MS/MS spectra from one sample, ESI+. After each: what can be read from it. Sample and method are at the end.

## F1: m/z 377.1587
377.1580 : 100 "C20H25O7+ precursor"; 359.1490 : 22 "C20H23O6+"; 313.1439 : 16 "C19H21O4+"; 331.1542 : 14 "C19H23O5+"; 285.1490 : 11 "C18H21O3+"; 359.1859 : 10; 239.1430 : 9 "C17H19O+"; 267.1382 : 9 "C18H19O2+"; 253.1232 : 9 "C17H17O2+"; 271.1330 : 8 "C17H19O3+"; 243.1378 : 8 "C16H19O2+"; 107.0855 : 8 "C8H11+"; 341.1373 : 8 "C20H21O5+"; 183.1173 : 8 "C14H15+"; 295.1328 : 7 "C19H19O3+"; 271.1692 : 7 "C18H23O2+"; 171.1168 : 7 "C13H15+"; 341.1755 : 7; 315.1577 : 7; 197.1329 : 7 "C15H17+"; 227.1065 : 6 "C15H15O2+"; 313.1803 : 6; 199.1118 : 6 "C14H15O+"; 157.1013 : 6 "C12H13+"; 317.1390 : 6 "C18H21O5+"; 123.0804 : 6 "C8H11O+"; 211.1122 : 6 "C15H15O+"; 269.1537 : 6 "C18H21O2+"; 229.1232 : 6 "C15H17O2+"; 213.1276 : 6 "C15H17O+"; 215.1069 : 6 "C14H15O2+"; 173.0960 : 6 "C12H13O+"; 213.0912 : 6 "C14H13O2+"; 145.1012 : 5 "C11H13+"; 225.1279 : 5 "C16H17O+"; 169.1012 : 5 "C13H13+"
Call: Ion formula C20H25O7+; adduct and structure open. Estimated probability 1.00. Retention time: 368 s.

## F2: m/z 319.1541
319.1535 : 100 "C18H23O5+ precursor"; 301.1441 : 36 "C18H21O4+"; 273.1490 : 33 "C17H21O3+"; 255.1379 : 25 "C17H19O2+"; 213.1273 : 21 "C15H17O+"; 301.1801 : 16; 259.1328 : 16 "C16H19O3+"; 185.1318 : 16 "C14H17+"; 157.1015 : 15 "C12H13+"; 283.1687 : 15; 227.1432 : 15 "C16H19O+"; 231.1380 : 14 "C15H19O2+"; 171.1171 : 13 "C13H15+"; 283.1324 : 12 "C18H19O3+"; 145.1013 : 12 "C11H13+"; 241.1231 : 12 "C16H17O2+"; 159.1171 : 11 "C12H15+"; 217.1225 : 10 "C14H17O2+"; 245.1539 : 10 "C16H21O2+"; 173.0961 : 10 "C12H13O+"; 209.1324 : 10 "C16H17+"; 143.0852 : 9 "C11H11+"; 199.1119 : 9 "C14H15O+"; 301.1079 : 9; 257.1546 : 9 "C17H21O2+"; 273.1126 : 9 "C16H17O4+"; 255.1750 : 9; 133.1011 : 9 "C10H13+"; 237.1277 : 9 "C17H17O+"; 211.1483 : 9 "C16H19+"; 203.1064 : 9 "C13H15O2+"; 93.0698 : 8 "C7H9+"; 195.1165 : 8 "C15H15+"; 175.1117 : 8 "C12H15O+"; 185.0959 : 8 "C13H13O+"; 107.0852 : 7 "C8H11+"
Call: Ion formula C18H23O5+; adduct and structure open. Estimated probability 1.00. Retention time: 369 s.

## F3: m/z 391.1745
149.0235 : 100 "C8H5O3+"; 391.1752 : 18 "C21H27O7+ precursor"; 167.0340 : 8 "C8H7O4+"; 373.1653 : 5 "C21H25O6+"
Call: Ion C21H27O7+, likely [M+H]+ of C21H26O7; structure open. Estimated probability 0.75. Retention time: 377 s.
Structure candidates for C21H26O7 [M+H]+, most likely first: Salvinorin B, COC(=O)C1CC(O)C(=O)C2C1(C)CCC1C(=O)OC(c3ccoc3)CC12C, p=24% | C=C1CC23CC1(O)CCC2C12C=COC(O1)C(C)(C(=O)OC)C2C3C(=O)OC, p=10% | CCOC(=O)C1CC(O)CC2C1C1CC3(OC(c4ccoc4)CC23C)C(=O)O1, p=6% | something else, p=60%

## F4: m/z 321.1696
321.1692 : 100 "C18H25O5+ precursor"; 303.1597 : 65 "C18H23O4+"; 257.1537 : 47 "C17H21O2+"; 275.1645 : 44 "C17H23O3+"; 285.1486 : 36 "C18H21O3+"; 303.1227 : 31; 215.1431 : 29 "C15H19O+"; 215.1074 : 27 "C14H15O2+"; 201.1274 : 26 "C14H17O+"; 157.1014 : 25 "C12H13+"; 261.1480 : 25 "C16H21O3+"; 173.1327 : 24 "C13H17+"; 173.0963 : 23 "C12H13O+"; 243.1385 : 21 "C16H19O2+"; 243.1018 : 21 "C15H15O3+"; 171.1168 : 21 "C13H15+"; 187.1484 : 21 "C14H19+"; 275.1285 : 20 "C16H19O4+"; 145.1014 : 19 "C11H13+"; 159.1170 : 19 "C12H15+"; 257.1180 : 19 "C16H17O3+"; 201.0916 : 19 "C13H13O2+"; 229.1226 : 18 "C15H17O2+"; 175.1122 : 18 "C12H15O+"; 187.1112 : 17 "C13H15O+"; 107.0857 : 16 "C8H11+"; 133.1013 : 16 "C10H13+"; 147.1172 : 16 "C11H15+"; 229.1587 : 16 "C16H21O+"; 109.0651 : 15 "C7H9O+"; 185.1331 : 15 "C14H17+"; 159.0809 : 15 "C11H11O+"; 261.1131 : 14 "C15H17O4+"; 169.1012 : 14 "C13H13+"; 183.1170 : 14 "C14H15+"; 205.1224 : 14 "C13H17O2+"
Call: Ion formula C18H25O5+; adduct and structure open. Estimated probability 1.00. Retention time: 380 s.

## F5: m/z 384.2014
117.0911 : 100 "C6H13O2+"; 349.1648 : 45 "C19H25O6+"; 175.1331 : 34 "C9H19O3+"; 331.1543 : 29 "C19H23O5+"; 303.1598 : 28 "C18H23O4+"; 367.1758 : 27 "C19H27O7+"; 343.1522 : 25; 321.1699 : 23 "C18H25O5+"; 367.2695 : 19; 285.1489 : 17 "C18H21O3+"; 349.1273 : 16; 367.1373 : 16; 289.1443 : 14 "C17H21O4+"; 307.1547 : 13 "C17H23O5+"; 115.0757 : 12 "C6H11O2+"; 343.1151 : 12; 233.1753 : 12 "C12H25O4+"; 303.1237 : 12 "C17H19O5+"; 321.1332 : 12 "C17H21O6+"; 243.1380 : 11 "C16H19O2+"; 331.1894 : 9; 229.1230 : 9; 257.1176 : 8 "C16H17O3+"; 257.1560 : 8; 313.1425 : 8 "C19H21O4+"; 331.1181 : 8; 271.1335 : 8 "C17H19O3+"; 171.1176 : 8 "C13H15+"; 317.1403 : 8; 187.1118 : 7 "C13H15O+"; 159.1171 : 7 "C12H15+"; 173.0966 : 7 "C12H13O+"; 175.1125 : 7 "C12H15O+"; 245.1173 : 7; 261.1502 : 7; 275.1641 : 7 "C17H23O3+"
Call: Ion C19H30NO7+, likely [M+NH4]+ of C19H26O7; structure open. Estimated probability 0.97. Retention time: 385 s.

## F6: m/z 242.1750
161.1325 : 100 "C12H17+"; 179.1431 : 60 "C12H19O+"; 189.1276 : 38 "C13H17O+"; 207.1379 : 29 "C13H19O2+"; 95.0855 : 28 "C7H11+"; 171.1167 : 26 "C13H15+"; 242.1736 : 22 "C13H24NO3+ precursor"; 225.1485 : 21 "C13H21O3+"; 133.1012 : 20 "C10H13+"; 119.0857 : 19 "C9H11+"; 81.0701 : 18 "C6H9+"; 123.0805 : 15 "C8H11O+"; 147.1168 : 14 "C11H15+"; 105.0698 : 14 "C8H9+"; 137.1325 : 13 "C10H17+"; 121.1012 : 12 "C9H13+"; 97.0647 : 11 "C6H9O+"; 135.1167 : 11 "C10H15+"; 91.0542 : 10 "C7H7+"; 93.0699 : 10 "C7H9+"; 83.0860 : 9 "C6H11+"; 109.0650 : 7 "C7H9O+"; 107.0855 : 6 "C8H11+"; 129.0700 : 6 "C10H9+"; 79.0544 : 6 "C6H7+"; 97.1013 : 5 "C7H13+"; 224.1644 : 5 "C13H22NO2+"; 111.0807 : 5 "C7H11O+"; 99.0803 : 4 "C6H11O+"; 111.0442 : 4; 109.1015 : 3; 143.0855 : 3; 197.1540 : 3
Call: Ion formula C13H24NO3+; adduct and structure open. Estimated probability 0.99. Retention time: 387 s.

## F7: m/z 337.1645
337.1653 : 100 "C18H25O6+ precursor"; 319.1544 : 72 "C18H23O5+"; 273.1489 : 49 "C17H21O3+"; 291.1591 : 41 "C17H23O4+"; 301.1438 : 34 "C18H21O4+"; 259.1335 : 29 "C16H19O3+"; 171.1170 : 27 "C13H15+"; 231.1385 : 26 "C15H19O2+"; 245.1535 : 25 "C16H21O2+"; 217.1226 : 24 "C14H17O2+"; 157.1013 : 23 "C12H13+"; 227.1427 : 23 "C16H19O+"; 161.0968 : 22 "C11H13O+"; 107.0856 : 22 "C8H11+"; 203.1067 : 21 "C13H15O2+"; 255.1384 : 21 "C17H19O2+"; 277.1438 : 19 "C16H21O4+"; 147.1168 : 19 "C11H15+"; 173.1326 : 18 "C13H17+"; 119.0857 : 17 "C9H11+"; 173.0966 : 16 "C12H13O+"; 229.1588 : 16 "C16H21O+"; 185.1324 : 16 "C14H17+"; 133.1012 : 16 "C10H13+"; 213.1276 : 16 "C15H17O+"; 217.0858 : 16 "C13H13O3+"; 177.0915 : 16 "C11H13O2+"; 231.1021 : 16 "C14H15O3+"; 95.0858 : 15 "C7H11+"; 159.1167 : 15 "C12H15+"; 245.1180 : 15 "C15H17O3+"; 121.1015 : 15 "C9H13+"; 131.0856 : 14 "C10H11+"; 105.0699 : 14 "C8H9+"; 191.1078 : 14 "C12H15O2+"; 145.1016 : 14 "C11H13+"
Call: Ion C18H25O6+, likely [M+H]+ of C18H24O6; structure open. Estimated probability 0.96. Retention time: 389 s.

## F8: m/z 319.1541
319.1535 : 100 "C18H23O5+ precursor"; 301.1436 : 35 "C18H21O4+"; 273.1487 : 33 "C17H21O3+"; 301.1805 : 24; 213.1269 : 23 "C15H17O+"; 255.1369 : 23; 157.1014 : 18 "C12H13+"; 171.1171 : 16 "C13H15+"; 227.1431 : 16 "C16H19O+"; 185.1328 : 14 "C14H17+"; 199.1114 : 14 "C14H15O+"; 283.1325 : 13 "C18H19O3+"; 145.1013 : 13 "C11H13+"; 259.1325 : 12 "C16H19O3+"; 241.1223 : 12 "C16H17O2+"; 231.1385 : 12 "C15H19O2+"; 159.1169 : 12 "C12H15+"; 217.1231 : 11 "C14H17O2+"; 283.1693 : 11; 245.1532 : 10 "C16H21O2+"; 161.0958 : 10 "C11H13O+"; 133.1014 : 10 "C10H13+"; 95.0857 : 10 "C7H11+"; 123.0804 : 10 "C8H11O+"; 209.1332 : 10 "C16H17+"; 107.0860 : 9 "C8H11+"; 173.0959 : 9 "C12H13O+"; 169.1012 : 9 "C13H13+"; 187.1113 : 9 "C13H15O+"; 173.1333 : 9 "C13H17+"; 109.0649 : 9 "C7H9O+"; 203.1071 : 9 "C13H15O2+"; 273.1855 : 9; 183.1176 : 9 "C14H15+"; 199.1481 : 8 "C15H19+"; 255.1748 : 8
Call: Ion formula C18H23O5+; adduct and structure open. Estimated probability 1.00. Retention time: 391 s.

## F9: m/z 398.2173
363.1808 : 100 "C20H27O6+"; 317.1753 : 67 "C19H25O4+"; 345.1705 : 65 "C20H25O5+"; 363.1429 : 44; 357.1681 : 43; 381.1496 : 35; 357.1316 : 35; 317.1383 : 32 "C18H21O5+"; 335.1490 : 32 "C18H23O6+"; 101.0599 : 29 "C5H9O2+"; 271.1701 : 26 "C18H23O2+"; 299.1650 : 23 "C19H23O3+"; 261.1126 : 21; 381.1918 : 21 "C20H29O7+"; 215.1066 : 21 "C14H15O2+"; 273.1849 : 20 "C18H25O2+"; 321.1697 : 19 "C18H25O5+"; 253.1598 : 17 "C18H21O+"; 303.1232 : 17 "C17H19O5+"; 255.1739 : 17 "C18H23O+"; 289.1440 : 17 "C17H21O4+"; 321.1335 : 16 "C17H21O6+"; 257.1161 : 16; 303.1589 : 15 "C18H23O4+"; 217.1222 : 13 "C14H17O2+"; 257.1544 : 13 "C17H21O2+"; 285.1482 : 13 "C18H21O3+"; 335.1839 : 13; 231.1392 : 13; 271.1364 : 13; 243.1378 : 12; 173.0964 : 11 "C12H13O+"; 299.1306 : 11; 229.1222 : 11; 327.1601 : 11 "C20H23O4+"; 175.1119 : 10 "C12H15O+"
Call: Ion C20H32NO7+, likely [M+NH4]+ of C20H28O7; structure open. Estimated probability 0.97. Retention time: 394 s.

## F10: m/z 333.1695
333.1693 : 100 "C19H25O5+ precursor"; 315.1597 : 44 "C19H23O4+"; 269.1538 : 37 "C18H21O2+"; 287.1646 : 30 "C18H23O3+"; 241.1592 : 20 "C17H21O+"; 315.1226 : 18; 287.1284 : 18 "C17H19O4+"; 297.1490 : 17 "C19H21O3+"; 273.1483 : 17 "C17H21O3+"; 161.0966 : 15 "C11H13O+"; 199.1120 : 15 "C14H15O+"; 227.1065 : 14 "C15H15O2+"; 227.1433 : 14 "C16H19O+"; 241.1220 : 14 "C16H17O2+"; 119.0858 : 14 "C9H11+"; 231.1014 : 13 "C14H15O3+"; 229.1218 : 12 "C15H17O2+"; 259.1328 : 12 "C16H19O3+"; 159.1168 : 12 "C12H15+"; 255.1021 : 12 "C16H15O3+"; 105.0702 : 12 "C8H9+"; 213.1275 : 11 "C15H17O+"; 133.1013 : 11 "C10H13+"; 157.1021 : 11 "C12H13+"; 171.1160 : 11 "C13H15+"; 95.0857 : 11 "C7H11+"; 255.1382 : 11 "C17H19O2+"; 203.1067 : 10 "C13H15O2+"; 223.1481 : 10 "C17H19+"; 243.1387 : 10 "C16H19O2+"; 225.1281 : 10 "C16H17O+"; 107.0856 : 10 "C8H11+"; 185.1332 : 10 "C14H17+"; 149.0965 : 10 "C10H13O+"; 121.1016 : 10 "C9H13+"; 315.1942 : 9
Call: Ion formula C19H25O5+; adduct and structure open. Estimated probability 1.00. Retention time: 395 s.

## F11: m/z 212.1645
212.1645 : 100 "C12H22NO2+ precursor"; 166.1591 : 94 "C11H20N+"; 149.1326 : 72 "C11H17+"; 83.0857 : 43 "C6H11+"; 81.0701 : 37 "C6H9+"; 93.0699 : 37 "C7H9+"; 107.0855 : 27 "C8H11+"; 167.1430 : 23 "C11H19O+"; 121.1012 : 18 "C9H13+"; 95.0856 : 17 "C7H11+"; 159.1169 : 16 "C12H15+"; 97.0648 : 16 "C6H9O+"; 111.0806 : 15 "C7H11O+"; 184.1696 : 13 "C11H22NO+"; 135.1169 : 11 "C10H15+"; 79.0544 : 11 "C6H7+"; 88.9526 : 10; 109.1012 : 10 "C8H13+"; 100.0756 : 10 "C5H10NO+"; 114.0916 : 9 "C6H12NO+"; 177.1276 : 7 "C12H17O+"; 194.1540 : 7 "C12H20NO+"; 97.1012 : 7 "C7H13+"; 85.0649 : 6 "C5H9O+"; 96.0807 : 6 "C6H10N+"; 133.1012 : 5 "C10H13+"; 91.0542 : 5 "C7H7+"; 86.0602 : 5 "C4H8NO+"; 131.0857 : 5 "C10H11+"; 195.1380 : 5 "C12H19O2+"; 110.0964 : 5 "C7H12N+"; 123.1167 : 4 "C9H15+"; 147.9893 : 4; 125.1324 : 4 "C9H17+"; 124.1124 : 4 "C8H14N+"; 84.0811 : 4 "C5H10N+"
Call: Ion formula C12H22NO2+; adduct and structure open. Estimated probability 1.00. Retention time: 398 s.

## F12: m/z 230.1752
212.1646 : 100 "C12H22NO2+"; 166.1591 : 28 "C11H20N+"; 149.1326 : 23 "C11H17+"; 83.0856 : 8 "C6H11+"; 167.1431 : 8 "C11H19O+"; 184.1696 : 7 "C11H22NO+"; 81.0701 : 6 "C6H9+"; 93.0699 : 6 "C7H9+"; 107.0856 : 6 "C8H11+"; 194.1540 : 5 "C12H20NO+"; 111.0805 : 4; 159.1169 : 4; 95.0856 : 3; 121.1012 : 3
Call: Ion C12H24NO3+, likely [M+H]+ of C12H23NO3; structure open. Class: Fatty Acyls. Estimated probability 0.98. Retention time: 398 s.
Structure candidates for C12H23NO3 [M+H]+, most likely first: 12-amino-12-oxododecanoic acid, NC(=O)CCCCCCCCCCC(=O)O (in silico), p=21% | something else, p=79%

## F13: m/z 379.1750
379.1739 : 100 "C20H27O7+ precursor"; 315.1594 : 40 "C19H23O4+"; 361.1641 : 38 "C20H25O6+"; 343.1545 : 24 "C20H23O5+"; 333.1691 : 17 "C19H25O5+"; 301.1431 : 17 "C18H21O4+"; 255.1392 : 16; 297.1483 : 16 "C19H21O3+"; 215.1071 : 15 "C14H15O2+"; 269.1534 : 15 "C18H21O2+"; 171.1169 : 15 "C13H15+"; 273.1491 : 14 "C17H21O3+"; 287.1653 : 14 "C18H23O3+"; 199.1117 : 14 "C14H15O+"; 107.0856 : 13 "C8H11+"; 199.1475 : 13 "C15H19+"; 287.1278 : 11 "C17H19O4+"; 319.1556 : 11; 229.1218 : 11 "C15H17O2+"; 105.0697 : 11 "C8H9+"; 157.1018 : 11 "C12H13+"; 133.1013 : 10 "C10H13+"; 135.0804 : 10 "C9H11O+"; 315.1243 : 10; 149.0963 : 10 "C10H13O+"; 227.1443 : 10; 283.1326 : 10 "C18H19O3+"; 197.1328 : 10 "C15H17+"; 361.1270 : 10; 121.0652 : 10 "C8H9O+"; 231.1015 : 10 "C14H15O3+"; 315.1936 : 10; 173.0963 : 10 "C12H13O+"; 187.1118 : 10 "C13H15O+"; 195.1169 : 10 "C15H15+"; 245.1527 : 9
Call: Ion C20H27O7+, likely [M+H]+ of C20H26O7; structure open. Estimated probability 0.87. Retention time: 404 s.

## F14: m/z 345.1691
345.1693 : 100 "C20H25O5+ precursor"; 327.1593 : 18 "C20H23O4+"; 299.1645 : 13 "C19H23O3+"; 281.1541 : 10 "C19H21O2+"; 281.1907 : 10; 239.1427 : 8 "C17H19O+"; 285.1487 : 7 "C18H21O3+"; 253.1587 : 7 "C18H21O+"; 195.1169 : 7 "C15H15+"; 211.1489 : 7 "C16H19+"; 169.1010 : 6 "C13H13+"; 119.0860 : 6 "C9H11+"; 283.1689 : 6 "C19H23O2+"; 299.1976 : 6; 327.1943 : 6; 123.0801 : 6 "C8H11O+"; 197.1332 : 6 "C15H17+"; 171.1178 : 6 "C13H15+"; 327.1247 : 5; 157.1020 : 5 "C12H13+"; 133.1014 : 5 "C10H13+"; 107.0855 : 5 "C8H11+"; 145.1013 : 5 "C11H13+"; 199.1131 : 5; 299.1307 : 5; 93.0704 : 5 "C7H9+"; 271.1326 : 5 "C17H19O3+"; 197.0967 : 4 "C14H13O+"; 253.1230 : 4 "C17H17O2+"; 213.1281 : 4 "C15H17O+"; 155.0852 : 4 "C12H11+"; 309.1848 : 4; 301.1401 : 4; 185.0961 : 4 "C13H13O+"; 309.1497 : 4 "C20H21O3+"; 175.0757 : 4 "C11H11O2+"
Call: Ion formula C20H25O5+; adduct and structure open. Estimated probability 1.00. Retention time: 404 s.

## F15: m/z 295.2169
295.2171 : 100 "C20H27N2+ precursor"; 148.1121 : 19 "C10H14N+"; 121.1013 : 13 "C9H13+"; 168.9512 : 12; 91.0543 : 11 "C7H7+"; 109.0649 : 11; 117.0700 : 10 "C9H9+"; 107.0856 : 8 "C8H11+"; 231.1382 : 7; 202.1464 : 6 "C13H18N2+•"; 277.1437 : 6; 149.0959 : 5; 219.0573 : 4; 249.1484 : 4; 189.1272 : 4; 175.1115 : 3; 259.1331 : 3; 134.0961 : 3 "C9H12N+"; 203.1542 : 3 "C13H19N2+"; 235.1325 : 3; 131.0856 : 3 "C10H11+"; 161.1327 : 3 "C12H17+"; 93.0698 : 3 "C7H9+"; 161.0964 : 3; 217.1220 : 2; 133.1011 : 2 "C10H13+"; 95.0491 : 2; 135.0805 : 2; 171.1168 : 2 "C13H15+"; 105.0700 : 2 "C8H9+"; 123.0805 : 2; 203.1066 : 2; 259.1707 : 2; 111.0914 : 2 "C6H11N2+"; 157.1010 : 2 "C12H13+"; 277.1108 : 2
Call: Ion formula C20H27N2+; adduct and structure open. Estimated probability 0.93. Retention time: 406 s.

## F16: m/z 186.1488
81.0701 : 100 "C6H9+"; 123.1169 : 30 "C9H15+"; 85.0650 : 28 "C5H9O+"; 133.1013 : 26 "C10H13+"; 151.1118 : 18 "C10H15O+"; 109.1013 : 12 "C8H13+"; 169.1222 : 11 "C10H17O2+"; 91.0543 : 10 "C7H7+"; 107.0856 : 7 "C8H11+"; 186.1491 : 5 "C10H20NO2+ precursor"; 105.0701 : 4 "C8H9+"; 163.1153 : 4; 84.9598 : 4; 83.0857 : 4; 79.0543 : 3; 93.0700 : 3; 126.0552 : 3
Call: Ion formula C10H20NO2+; adduct and structure open. Estimated probability 1.00. Retention time: 407 s.

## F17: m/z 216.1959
163.1482 : 100 "C12H19+"; 83.0857 : 56 "C6H11+"; 181.1588 : 47 "C12H21O+"; 97.1012 : 44 "C7H13+"; 107.0856 : 37 "C8H11+"; 81.0701 : 34 "C6H9+"; 121.1012 : 28 "C9H13+"; 198.1852 : 24 "C12H24NO+"; 95.0856 : 22 "C7H11+"; 97.0649 : 19 "C6H9O+"; 111.0805 : 19 "C7H11O+"; 125.0962 : 17; 93.0700 : 17 "C7H9+"; 109.1012 : 12 "C8H13+"; 135.1168 : 11 "C10H15+"; 216.1962 : 9 "C12H26NO2+ precursor"; 123.1170 : 8 "C9H15+"; 100.0758 : 8 "C5H10NO+"; 139.1118 : 8 "C9H15O+"; 79.0545 : 6 "C6H7+"; 114.0913 : 6 "C6H12NO+"; 85.0649 : 6 "C5H9O+"; 199.1695 : 5 "C12H23O2+"; 86.0602 : 5 "C4H8NO+"; 115.0755 : 4 "C6H11O2+"; 85.1013 : 4 "C6H13+"; 129.0910 : 4; 83.0494 : 4; 128.1071 : 4; 139.1479 : 4; 99.0805 : 4; 111.1170 : 3
Call: Ion formula C12H26NO2+; adduct and structure open. Estimated probability 1.00. Retention time: 407 s.

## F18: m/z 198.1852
91.0544 : 100 "C7H7+"; 198.1853 : 59 "C12H24NO+ precursor"; 163.1480 : 48 "C12H19+"; 83.0857 : 38 "C6H11+"; 97.1014 : 29 "C7H13+"; 181.1592 : 28 "C12H21O+"; 81.0701 : 19 "C6H9+"; 107.0855 : 18 "C8H11+"; 95.0856 : 16 "C7H11+"; 111.0804 : 14 "C7H11O+"; 121.1014 : 14 "C9H13+"; 97.0648 : 13 "C6H9O+"; 115.9640 : 12; 114.0914 : 10 "C6H12NO+"; 100.0756 : 10 "C5H10NO+"; 109.1014 : 10 "C8H13+"; 144.9664 : 9; 123.1168 : 8 "C9H15+"; 126.9554 : 8; 181.1003 : 8; 151.9786 : 7; 156.1749 : 7 "C10H22N+"; 97.9911 : 6; 128.1066 : 6 "C7H14NO+"; 93.0700 : 5 "C7H9+"; 135.1171 : 5 "C10H15+"; 86.0600 : 5 "C4H8NO+"; 128.9450 : 4; 125.0958 : 4
Call: Ion formula C12H24NO+; adduct and structure open. Class: Fatty Acyls. Estimated probability 1.00. Retention time: 409 s.

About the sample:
Source given for the study: environmental samples
Mass spectrometer: Q Exactive
Method: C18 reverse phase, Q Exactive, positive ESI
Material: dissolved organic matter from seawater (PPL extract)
Extract: solid phase extraction (PPL), methanol
Dataset: Lab ETNP 2017 and 2018
